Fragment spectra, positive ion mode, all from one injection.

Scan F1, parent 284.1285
115.053 8
129.069 9 C10H9+
152.064 7
165.069 33 C13H9+
167.072 42 C12H9N+•
168.087 8
180.081 29 C13H10N+
181.090 13 C13H11N+•
182.097 96 C13H12N+
183.099 10
191.077 7
202.145 11
210.092 73 C14H12NO+ (C3H6O2 lost)
228.106 16
238.080 8
256.133 100 C16H18NO2+ (CO lost)
257.134 17
284.126 32 C17H18NO3+ precursor
Best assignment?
C17H18NO3+; most likely C17H17NO3 as [M+H]+. No structure assigned. RT = 5.9 min

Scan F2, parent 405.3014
105.070 6 C8H9+
119.085 6 C9H11+
131.085 8 C10H11+
133.099 6
145.101 7 C11H13+
159.116 20
173.134 10 C13H17+
177.128 6 C12H17O+
207.140 7 C13H19O2+
213.170 8
319.241 9 C24H31+ (CH10O4 lost)
337.250 11
355.255 9
369.279 62 C25H37O2+ (2 H2O lost)
370.282 14
387.292 100 C25H39O3+ (H2O lost)
388.296 17
405.301 57 C25H41O4+ precursor
Best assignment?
Composition C25H41O4+; not identified further. RT = 7.3 min

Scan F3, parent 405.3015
135.083 10
147.117 12 C11H15+
159.117 21 C12H15+
161.136 16
177.127 11 C12H17O+
185.134 13 C14H17+
209.155 9 C13H21O2+
213.162 12
338.264 11
355.206 11
355.260 13
356.268 13
368.966 8
369.231 11
369.280 65 C25H37O2+ (2 H2O lost)
387.289 100 C25H39O3+ (H2O lost)
388.297 22 C25H40O3+•
405.302 52 C25H41O4+ precursor
Which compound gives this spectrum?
Composition C25H41O4+; not identified further. RT = 7.3 min

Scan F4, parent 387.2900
121.066 10 C8H9O+
145.102 8 C11H13+
157.102 9 C12H13+
159.115 9
185.000 8
185.129 18
187.151 7
202.002 7
202.997 7
209.129 10
213.166 19 C16H21+
255.181 6
255.210 9 C19H27+
349.032 7
369.282 100 C25H37O2+ (H2O lost)
370.283 10
385.260 10
387.290 30 C25H39O3+ precursor
What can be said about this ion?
Composition C25H39O3+; not identified further. RT = 7.5 min.
Chance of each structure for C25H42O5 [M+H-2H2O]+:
Homocholic acid, CC(CCCC(=O)O)C1CCC2C3C(O)CC4CC(O)CCC4(C)C3CC(O)C12C, p=30%
other, p=70%

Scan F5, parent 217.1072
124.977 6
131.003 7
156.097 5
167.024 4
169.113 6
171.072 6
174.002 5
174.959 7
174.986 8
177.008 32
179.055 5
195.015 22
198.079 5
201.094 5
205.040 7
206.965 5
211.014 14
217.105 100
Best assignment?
Unknown. RT = 7.7 min

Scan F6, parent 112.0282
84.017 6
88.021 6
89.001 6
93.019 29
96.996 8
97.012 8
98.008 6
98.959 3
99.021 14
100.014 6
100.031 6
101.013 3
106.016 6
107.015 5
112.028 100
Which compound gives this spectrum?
No annotation. RT = 7.9 min

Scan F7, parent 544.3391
86.096 5 C5H12N+
95.085 2
104.107 42 C5H14NO+
105.107 3
124.998 6
146.981 4
184.073 92 C5H15NO4P+
185.054 2
185.077 6
258.109 2
303.799 2
337.271 3
483.249 41
484.249 10
507.497 3
526.325 8
542.322 58
544.339 100 C28H51NO7P+ precursor
Best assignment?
Lipid LPC 20:4 (C28H50NO7P, [M+H]+); chains and positions are not fixed. RT = 8.0 min

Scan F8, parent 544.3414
104.106 55
128.037 13
151.009 14
166.984 14
171.068 17 C11H9NO+•
184.073 100 C5H15NO4P+
185.076 19
268.868 13
323.884 14
356.901 13
395.485 18
427.047 16
471.225 15
483.256 31
498.499 15
510.005 15
542.316 43
544.348 100
Which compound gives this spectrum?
[M+H]+ of LPC 20:4, C28H50NO7P (rule-based lipid annotation). RT = 8.1 min

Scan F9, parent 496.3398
86.098 5
87.103 3
104.107 26 C5H14NO+
124.977 5
124.990 4
167.110 3
184.074 82 C5H15NO4P+
185.077 5
209.076 3
211.017 5
329.194 4
352.057 4
358.200 5 C14H33NO7P+
401.421 3
419.657 3
472.018 3
478.332 5 C24H49NO6P+ (H2O lost)
496.340 100 C24H51NO7P+ precursor
What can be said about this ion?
LPC 16:0, C24H50NO7P, [M+H]+; lysophosphatidylcholine by its class-specific fragments. RT = 8.2 min

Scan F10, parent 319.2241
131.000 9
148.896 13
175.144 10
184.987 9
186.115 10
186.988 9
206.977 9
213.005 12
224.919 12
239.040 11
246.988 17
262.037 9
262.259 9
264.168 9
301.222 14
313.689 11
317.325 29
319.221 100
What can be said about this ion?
Unassigned. RT = 8.2 min

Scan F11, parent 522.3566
115.036 3
124.998 6
184.074 100 C5H15NO4P+
185.075 7
186.018 4
284.991 3
339.290 4 C21H39O3+
367.792 4
379.053 3
394.848 3
401.915 3
427.200 4
476.033 3
503.001 4
507.502 3
509.564 4
520.330 4
522.357 32 C26H53NO7P+ precursor
Best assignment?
Composition C26H53NO7P+; not identified further. RT = 8.3 min

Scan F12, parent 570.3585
184.074 68 C5H15NO4P+
194.952 11
239.963 10
242.286 13 C16H36N+
343.057 9
373.018 15
387.447 12
394.985 9
421.947 9
437.087 11
442.515 11
475.237 9
477.978 10
526.509 86
527.013 27
548.552 9
568.348 14
570.355 100
Best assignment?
Level 3: LPC 22:5 | C30H52NO7P | [M+H]+. Double-bond position and branching are not determined. RT = 8.4 min

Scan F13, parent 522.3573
104.108 33 C5H14NO+
114.064 4
125.000 12 C2H6O4P+
143.010 4 C2H8O5P+
184.075 76 C5H15NO4P+
185.077 8
199.048 5
199.972 6
339.282 5
378.129 5
421.288 4 C25H42O3P+
487.107 5
504.347 7 C26H51NO6P+ (H2O lost)
505.353 5
506.209 5
508.247 6
519.025 5
522.356 100 C26H53NO7P+ precursor
What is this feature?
Level 3: LPC 18:1 | C26H52NO7P | [M+H]+. The chain is known only by its carbons and double bonds. RT = 8.5 min

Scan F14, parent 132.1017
86.097 100 C5H12N+ (CH2O2 lost)
93.021 7
112.030 38
115.967 13
120.026 8
132.102 16 C6H14NO2+ precursor
Annotation?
C6H14NO2+; most likely C6H13NO2 as [M+H]+. No structure assigned. RT = 9.3 min.
Chance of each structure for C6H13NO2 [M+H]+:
Isoleucine, CCC(C)C(N)C(=O)O, p=30%
Leucine, CC(C)CC(N)C(=O)O, p=4%
other, p=66%

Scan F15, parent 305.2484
79.055 17 C6H7+
93.071 12 C7H9+
95.086 10 C7H11+
107.086 10 C8H11+
117.035 9 C8H5O+
117.069 17 C9H9+
161.097 16 C11H13O+
163.143 17
177.165 15 C13H21+
185.140 8
203.141 7
207.134 7
221.155 10 C14H21O2+ (C6H12 lost)
235.140 8
237.194 7
245.228 8 C18H29+ (C2H4O2 lost)
287.238 9 C20H31O+ (H2O lost)
305.247 100 C20H33O2+ precursor
Best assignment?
Composition C20H33O2+; not identified further. RT = 10.1 min.
Chance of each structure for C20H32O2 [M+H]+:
Drostanolone, CC1CC2(C)C(CCC3C4CCC(O)C4(C)CCC32)CC1=O, p=10%
Methandriol, CC12CCC(O)CC1=CCC1C2CCC2(C)C1CCC2(C)O, p=5%
other, p=85%

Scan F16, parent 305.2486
121.102 5 C9H13+
122.104 3
123.117 6 C9H15+
131.088 4
135.122 5
147.080 4 C10H11O+
167.106 7 C10H15O2+
171.118 6
177.163 6 C13H21+
181.118 4
207.138 3 C13H19O2+ (C7H14 lost)
221.153 7 C14H21O2+ (C6H12 lost)
223.171 4 C14H23O2+ (C6H10 lost)
235.167 5
245.227 3 C18H29+ (C2H4O2 lost)
259.206 5 C18H27O+ (C2H6O lost)
287.239 15 C20H31O+ (H2O lost)
305.246 100 C20H33O2+ precursor
Best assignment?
Composition C20H33O2+; not identified further. RT = 10.1 min

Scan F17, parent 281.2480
83.086 29 C6H11+
97.100 44 C7H13+
111.115 33
125.133 17 C9H17+
133.101 17 C10H13+
135.119 18
139.147 19
157.124 20
165.129 15 C11H17O+
175.147 16
185.154 14 C11H21O2+ (C7H12 lost)
189.164 14
221.227 15 C16H29+ (C2H4O2 lost)
245.227 56 C18H29+ (2 H2O lost)
246.232 15
263.237 100 C18H31O+ (H2O lost)
264.239 18
281.249 36 C18H33O2+ precursor
Annotation?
Composition C18H33O2+; not identified further. Likely class: Fatty Acyls. RT = 10.2 min

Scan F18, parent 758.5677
104.108 3
124.982 3
125.002 3
184.073 100 C5H15NO4P+
185.079 4
186.077 4
195.016 3
220.000 4 C6H7NO6P+
222.919 4
259.164 3
335.314 4
467.227 5
486.682 4
499.869 4
708.622 4
756.553 4
757.014 4
758.573 34 C42H81NO8P+ precursor
Identity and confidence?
[M+H]+ of PC 34:2, C42H80NO8P (rule-based lipid annotation). Sum composition; the individual chains are not resolved. RT = 10.7 min

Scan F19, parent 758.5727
184.073 100 C5H15NO4P+
185.071 5
186.058 3
206.775 4
259.162 4
287.010 4
297.082 3
307.109 3
339.287 3
351.249 4
476.922 3
526.979 3
538.651 3
597.088 3
648.524 4
724.609 3
755.037 3
758.570 48 C42H81NO8P+ precursor
Identity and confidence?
phosphatidylcholine; PC 34:2; C42H80NO8P; [M+H]+. Sum composition; the individual chains are not resolved. RT = 10.7 min

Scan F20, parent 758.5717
104.107 2
124.999 6 C2H6O4P+
136.068 2
175.129 2
184.074 100 C5H15NO4P+
186.082 2
361.029 3
411.699 3
433.359 3
553.658 3
554.354 3
618.240 3
659.688 2
666.676 3
737.346 2
740.021 2
755.949 3
758.568 49 C42H81NO8P+ precursor
Best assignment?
Lipid: PC 34:2 (C42H80NO8P, [M+H]+). Sum composition; the individual chains are not resolved. RT = 10.9 min

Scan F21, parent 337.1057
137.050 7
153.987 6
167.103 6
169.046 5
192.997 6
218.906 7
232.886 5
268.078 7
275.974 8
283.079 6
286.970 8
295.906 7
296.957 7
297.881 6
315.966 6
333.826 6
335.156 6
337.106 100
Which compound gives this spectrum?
No annotation. RT = 11.0 min

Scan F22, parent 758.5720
125.000 5 C2H6O4P+
184.074 100 C5H15NO4P+
185.078 9
225.220 4
237.143 4
355.276 3
401.189 4
403.168 5
417.203 4 C20H34O7P+
418.235 3
699.476 3
718.096 3
742.477 3
749.463 4
756.491 4
756.557 9
756.999 5
758.573 53 C42H81NO8P+ precursor
Annotation?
phosphatidylcholine; PC 34:2; C42H80NO8P; [M+H]+. Sum composition; the individual chains are not resolved. RT = 11.3 min

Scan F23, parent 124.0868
80.049 11 C5H6N+ (CH4N2 lost)
83.061 8 C4H7N2+ (C2H3N lost)
115.965 9
116.972 9
124.087 100 C6H10N3+ precursor
Which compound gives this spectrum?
Composition C6H10N3+; not identified further. RT = 11.4 min

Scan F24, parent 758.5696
125.001 4
184.073 100 C5H15NO4P+
185.084 4
192.983 3
264.010 3
271.082 3
349.265 3
390.846 3
429.923 3
453.896 3
465.303 3
532.386 3
591.284 3
651.350 3
755.893 3
756.552 5
756.985 6
758.566 34 C42H81NO8P+ precursor
Identity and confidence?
phosphatidylcholine; PC 34:2; C42H80NO8P; [M+H]+. Sum composition; the individual chains are not resolved. RT = 11.4 min

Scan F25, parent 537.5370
99.083 1
175.140 2
185.890 1
188.096 2
267.712 2
281.296 14 C18H37N2+
282.124 1
282.280 100 C18H36NO+
283.262 5 C18H35O2+
283.285 10
284.292 2
299.305 10 C18H39N2O+
300.302 5
310.334 2
406.182 1
457.025 2
505.105 2
537.536 48 C34H69N2O2+ precursor
What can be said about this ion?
C34H69N2O2+; most likely C34H68N2O2 as [M+H]+. No structure assigned. RT = 11.6 min.
Chance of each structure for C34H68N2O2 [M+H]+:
N-[2-(hexadecanoylamino)ethyl]hexadecanamide, CCCCCCCCCCCCCCCC(=O)NCCNC(=O)CCCCCCCCCCCCCCC, p=58%
other, p=42%

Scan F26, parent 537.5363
196.849 1
211.144 1
254.247 2
256.261 1
280.979 2
281.297 14 C18H37N2+
282.182 2
282.281 100 C18H36NO+
283.199 1
283.282 15
299.305 15 C18H39N2O+
300.307 6
310.311 2
357.003 2
511.702 1
519.523 2
535.587 1
537.536 78 C34H69N2O2+ precursor
What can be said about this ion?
C34H69N2O2+; most likely C34H68N2O2 as [M+H]+. No structure assigned. RT = 11.6 min.
Chance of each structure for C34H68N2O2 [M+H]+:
N-[2-(hexadecanoylamino)ethyl]hexadecanamide, CCCCCCCCCCCCCCCC(=O)NCCNC(=O)CCCCCCCCCCCCCCC, p=58%
other, p=42%

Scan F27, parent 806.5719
86.096 2
156.062 1
159.108 2
165.094 1
184.073 100 C5H15NO4P+
184.890 2
185.042 2
185.076 7
205.125 1
229.144 2
260.961 2
408.718 2
422.274 2
502.871 2
706.132 2
802.882 3
804.591 2
806.570 41 C46H81NO8P+ precursor
Identity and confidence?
phosphatidylcholine; PC 38:6; C46H80NO8P; [M+H]+. Sum composition; the individual chains are not resolved. RT = 11.9 min

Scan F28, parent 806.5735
78.979 1
86.101 2
116.074 1
124.997 3
131.085 1
166.102 1
184.074 100 C5H15NO4P+
185.076 4
186.083 1
257.105 1
287.187 1
462.684 1
504.268 1
556.911 1
722.697 1
743.595 1
745.031 1
806.566 33 C46H81NO8P+ precursor
What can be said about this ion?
[M+H]+ of PC 38:6, C46H80NO8P (rule-based lipid annotation). RT = 11.9 min

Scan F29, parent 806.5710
125.001 2
135.051 2
158.988 1
184.074 100 C5H15NO4P+
184.893 2
185.076 7
244.162 1
300.738 1
402.723 1
600.817 1
673.666 1
779.831 2
802.552 2
804.428 1
804.537 1
806.569 49 C46H81NO8P+ precursor
Best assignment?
PC 38:6, C46H80NO8P, [M+H]+; phosphatidylcholine by its class-specific fragments. Only the total of carbons and double bonds is known. RT = 12.0 min

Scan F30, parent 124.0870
80.049 12 C5H6N+ (CH4N2 lost)
115.965 3
120.948 5
124.087 100 C6H10N3+ precursor
What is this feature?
C6H10N3+; most likely C6H9N3 as [M+H]+. No structure assigned. RT = 12.2 min.
Chance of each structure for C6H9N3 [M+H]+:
4-methylpyridine-2,3-diamine, Cc1ccnc(N)c1N, p=10%
2,3,3a,7a-tetrahydro-1H-pyrazolo[4,3-b]pyridine, C1=CC2NNCC2N=C1, p=4%
other, p=86%

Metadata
Sample origin: Mus musculus
MS platform: maXis
Study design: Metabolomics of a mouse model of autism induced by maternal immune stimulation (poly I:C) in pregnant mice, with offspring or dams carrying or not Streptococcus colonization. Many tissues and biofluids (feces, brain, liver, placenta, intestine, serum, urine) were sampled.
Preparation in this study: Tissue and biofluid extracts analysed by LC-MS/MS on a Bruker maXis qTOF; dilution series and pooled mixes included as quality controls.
Run details: treatment: saline, Streptococcus; material: liver
Project: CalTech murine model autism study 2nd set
